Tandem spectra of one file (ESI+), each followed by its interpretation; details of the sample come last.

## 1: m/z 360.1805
103.038 40 C4H7O3+
154.063 11 C11H8N+
155.072 13
156.080 37 C11H10N+
167.072 16
168.079 27 C12H10N+
170.095 17 C12H12N+
254.155 13 C17H20NO+
258.149 24 C16H20NO2+
270.150 46 C17H20NO2+ loss of C3H6O3
271.154 12
282.149 48 C18H20NO2+ loss of C2H6O3
283.159 12
296.164 26 C19H22NO2+ loss of CH2O2 + H2O
300.159 89 C18H22NO3+ loss of C2H4O2
314.174 20 C19H24NO3+ loss of CH2O2
324.158 18 C20H22NO3+ loss of 2 H2O
360.181 100 precursor
Assignment: C20H26NO5+; most likely C20H25NO5 as [M+H]+. No structure assigned. Eluted at 3.2 min.

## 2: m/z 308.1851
91.056 3
95.050 4 C6H7O+
119.048 9 C8H7O+
120.078 3
123.044 6 C7H7O2+
127.114 7
136.075 76 C8H10NO+
137.059 4
137.081 9
147.046 4
165.030 4
165.055 32 C9H9O3+
166.053 5
182.082 100 C9H12NO3+
192.132 3
262.193 3
306.186 4
306.224 5
Assignment: [M+H]+ of C17H25NO4. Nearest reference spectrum Tyr-C8:0, c1cc(CC(NC(=O)CCCCCCC)C(=O)O)ccc1O; the fit is partial, so an isomer is as likely. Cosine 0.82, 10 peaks. Eluted at 3.3 min.

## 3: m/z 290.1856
110.070 3 C5H8N3+
116.069 5 C5H10NO2+
148.085 4 C8H10N3+
162.088 4
172.086 3 C10H10N3+
176.080 12 C9H10N3O+
204.075 7 C10H10N3O2+ loss of C6H14
205.082 6
220.147 5
223.153 4
247.106 3
247.134 14
248.138 54 C13H18N3O2+ loss of C3H6
251.151 6
262.195 6
263.193 2
288.166 5
290.186 100 precursor
Assignment: Ion formula C16H24N3O2+; adduct and structure open. Eluted at 3.3 min.

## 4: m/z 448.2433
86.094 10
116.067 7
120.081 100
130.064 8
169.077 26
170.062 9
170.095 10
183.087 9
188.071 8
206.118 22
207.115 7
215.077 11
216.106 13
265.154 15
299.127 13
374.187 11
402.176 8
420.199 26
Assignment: No confident match or formula. Eluted at 3.3 min.

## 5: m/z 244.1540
83.086 11 C6H11+
84.042 13
84.958 9
85.062 40
86.096 100 C5H12N+
90.052 9
98.059 14 C5H8NO+
113.060 49 C6H9O2+
120.079 45 C8H10N+
132.100 37 C6H14NO2+
154.074 33
176.064 12
180.061 11
181.117 15
198.140 28
205.016 14
213.063 15
231.131 10
Assignment: Ion formula C12H22NO4+; adduct and structure open. Eluted at 3.5 min.

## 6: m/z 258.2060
86.095 59 C5H12N+
87.101 5
109.102 3
127.112 18 C8H15O+
132.101 100 C6H14NO2+
133.103 7
212.200 6 C13H26NO+ loss of CH2O2
258.207 4 precursor
Assignment: C14H28NO3+; most likely C14H27NO3 as [M+H]+. No structure assigned. Eluted at 3.8 min.
Possible structures for C14H27NO3 [M+H]+ (probability): Leu-C8:0, CCCCCCCC(=O)NC(CC(C)C)C(=O)O, p=14%; 3-methyl-2-(octanoylamino)pentanoic acid, CCCCCCCC(=O)NC(C(=O)O)C(C)CC (in silico), p=6%; other, p=80%

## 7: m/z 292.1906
107.048 4 C7H7O+
109.101 4 C8H13+
120.081 100 C8H10N+ phenylalanine immonium
127.110 5 C8H15O+
166.086 89 C9H12NO2+
167.092 10
Assignment: Neutral formula C17H25NO3 ([M+H]+); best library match Phe-C8:0, SMILES C(CCC)CCCC(=O)NC(Cc1ccccc1)C(=O)O. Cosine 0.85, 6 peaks. Eluted at 3.9 min.

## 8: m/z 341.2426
83.089 8
84.081 6
87.054 26 C3H7N2O+
88.039 37 C3H6NO2+
95.084 8 C7H11+
97.065 9 C6H9O+
109.100 10 C8H13+
110.073 10
121.098 7 C4H13N2O2+
133.061 100 C4H9N2O3+
191.178 11 C14H23+
253.063 9
277.099 11
282.162 6
296.222 16 C17H30NO3+ loss of CH3NO
324.214 14 C18H30NO4+ loss of NH3
339.174 7
341.244 6 precursor
Assignment: [M+H]+ of C18H32N2O4. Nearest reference: FA 14:1 amide of asparagine; the fit is partial. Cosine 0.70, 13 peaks. Eluted at 4.1 min.

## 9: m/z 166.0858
84.959 42
94.065 5 C6H8N+ loss of C3H4O2
103.028 6
103.053 17 C8H7+ loss of CH5NO2
109.101 6
120.081 100 C8H10N+ loss of CH2O2
121.090 5
122.085 10
123.092 5
124.086 16
132.024 5
133.938 5
136.932 5
138.990 15
139.083 6
140.032 8
149.060 5 C9H9O2+ loss of NH3
166.085 30 precursor
Assignment: C9H12NO2+; most likely C9H11NO2 as [M+H]+. No structure assigned. Eluted at 4.2 min.
Possible structures for C9H11NO2 [M+H]+ (probability): Phenylalanine, NC(Cc1ccccc1)C(=O)O, p=16%; other, p=84%

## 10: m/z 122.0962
105.070 100 C8H9+ loss of NH3
106.074 11
122.098 13 precursor
Assignment: Ion formula C8H12N+; adduct and structure open. Class: Benzene and substituted derivatives. Eluted at 4.3 min.

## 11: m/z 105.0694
79.053 15 C6H7+ loss of C2H2
103.055 10
105.069 100 precursor
Assignment: Ion formula C8H9+; adduct and structure open. Eluted at 4.8 min.
Possible structures for C8H10O [M+H-H2O]+ (probability): 1-Phenylethanol, CC(O)c1ccccc1, p=29%; 1-ethenylcyclohexa-2,4-dien-1-ol, C=CC1(O)C=CC=CC1, p=4%; other, p=67%

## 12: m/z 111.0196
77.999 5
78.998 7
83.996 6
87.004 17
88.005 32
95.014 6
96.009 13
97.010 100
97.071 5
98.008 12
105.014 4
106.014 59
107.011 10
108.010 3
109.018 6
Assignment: Not annotated. Eluted at 5.4 min.

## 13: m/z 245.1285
98.058 10 C5H8NO+
110.070 12
113.028 6
115.956 12
120.081 49 C8H10N+
124.084 9
125.068 8
148.088 10
168.142 9
172.110 5 C12H14N+ loss of C2H3NO2
201.063 9 C11H9N2O2+ loss of C3H8
217.134 26 C13H17N2O+ loss of CO
218.122 9
222.977 10
226.216 10
245.128 100 precursor
Assignment: Ion formula C14H17N2O2+; adduct and structure open. Eluted at 6.1 min.
Possible structures for C14H16N2O2 [M+H]+ (probability): cyclo(L-Phe-D-Pro), O=C1NC(Cc2ccccc2)C(=O)N2CCCC12, p=15%; other, p=85%

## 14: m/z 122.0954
77.039 3
79.056 4
89.952 4
91.053 4
98.006 8
105.070 100 C8H9+ loss of NH3
106.068 3
107.052 4
122.096 29 precursor
Assignment: Ion formula C8H12N+; adduct and structure open. Class: Benzene and substituted derivatives. Eluted at 6.4 min.

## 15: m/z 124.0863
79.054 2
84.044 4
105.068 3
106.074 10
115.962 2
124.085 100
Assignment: Not annotated. Eluted at 7.7 min.

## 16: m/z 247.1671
80.947 23
107.966 10
108.081 11 C7H10N+
110.066 17
124.088 100 C6H10N3+
134.097 7 C9H12N+
137.090 9
165.112 7 C8H13N4+ loss of C4H6N2
181.982 8
186.976 6
187.086 8
188.117 8 C11H14N3+ loss of CH5N3
206.139 5 C10H16N5+ loss of C2H3N
222.991 7
230.141 9 C12H16N5+ loss of NH3
230.894 9
Assignment: Ion formula C12H19N6+; adduct and structure open. Eluted at 9.2 min.

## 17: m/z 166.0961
83.057 5
84.041 9
94.067 7 C6H8N+ loss of C2H4N2O
103.054 8
107.061 8 C6H7N2+ loss of C2H5NO
109.068 4
120.081 51
121.073 13
124.085 67 C6H10N3+ loss of C2H2O
125.069 24 C6H9N2O+ loss of C2H3N
126.128 7
148.077 7
149.070 7 C8H9N2O+ loss of NH3
149.092 6
149.104 6
166.096 100 precursor
Assignment: Ion formula C8H12N3O+; adduct and structure open. Eluted at 9.6 min.

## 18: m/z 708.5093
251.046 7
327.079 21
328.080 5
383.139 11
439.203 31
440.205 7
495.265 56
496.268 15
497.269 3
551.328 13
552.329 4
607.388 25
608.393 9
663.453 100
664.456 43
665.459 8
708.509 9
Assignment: Unknown. Eluted at 9.9 min.

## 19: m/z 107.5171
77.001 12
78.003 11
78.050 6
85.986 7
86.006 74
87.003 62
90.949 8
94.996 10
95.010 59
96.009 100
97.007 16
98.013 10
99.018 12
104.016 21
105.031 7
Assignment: Not annotated. Eluted at 10.2 min.

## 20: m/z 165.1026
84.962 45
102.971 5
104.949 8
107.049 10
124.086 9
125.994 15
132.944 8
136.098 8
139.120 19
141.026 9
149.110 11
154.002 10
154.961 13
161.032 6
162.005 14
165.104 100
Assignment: Unassigned. Eluted at 11.1 min.

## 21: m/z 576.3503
86.094 13
110.072 70 C5H8N3+
116.070 10 C5H10NO2+
138.064 12
178.131 20
183.150 60 C10H19N2O+
184.156 5
211.143 43 C11H19N2O2+
212.146 12
223.156 45
251.150 69
252.158 7
326.212 51
327.214 12
375.155 6 C19H23N2O6+
461.286 45
462.289 5
576.351 100 precursor
Assignment: C28H46N7O6+; most likely C28H45N7O6 as [M+H]+. No structure assigned. Eluted at 11.2 min.
Possible structures for C28H45N7O6 [M+H]+ (probability): CC(C)CC(NC(=O)C1CCCN1C(=O)C(CC(C)C)NC(=O)C(N)Cc1cnc[nH]1)C(=O)N1CCCC1C(=O)O, p=13%; CCC(C)C(NC(=O)C1CCCN1C(=O)C(NC(=O)C(N)Cc1cnc[nH]1)C(C)CC)C(=O)N1CCCC1C(=O)O (in silico), p=4%; CCC(C)C(NC(=O)C(N)Cc1cnc[nH]1)C(=O)N1CCCC1C(=O)NC(CC(C)C)C(=O)N1CCCC1C(=O)O (in silico), p=3%; other, p=80%

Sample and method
Source given for the study: Escherichia coli
MS platform: maXis 4G
Preparation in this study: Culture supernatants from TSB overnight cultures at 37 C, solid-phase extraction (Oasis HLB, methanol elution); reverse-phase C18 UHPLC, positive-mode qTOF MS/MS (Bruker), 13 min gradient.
Material: culture supernatant
Medium: tryptic soy broth
Extract: solid-phase extraction, methanol eluate
Title: AMG Bloom Attack
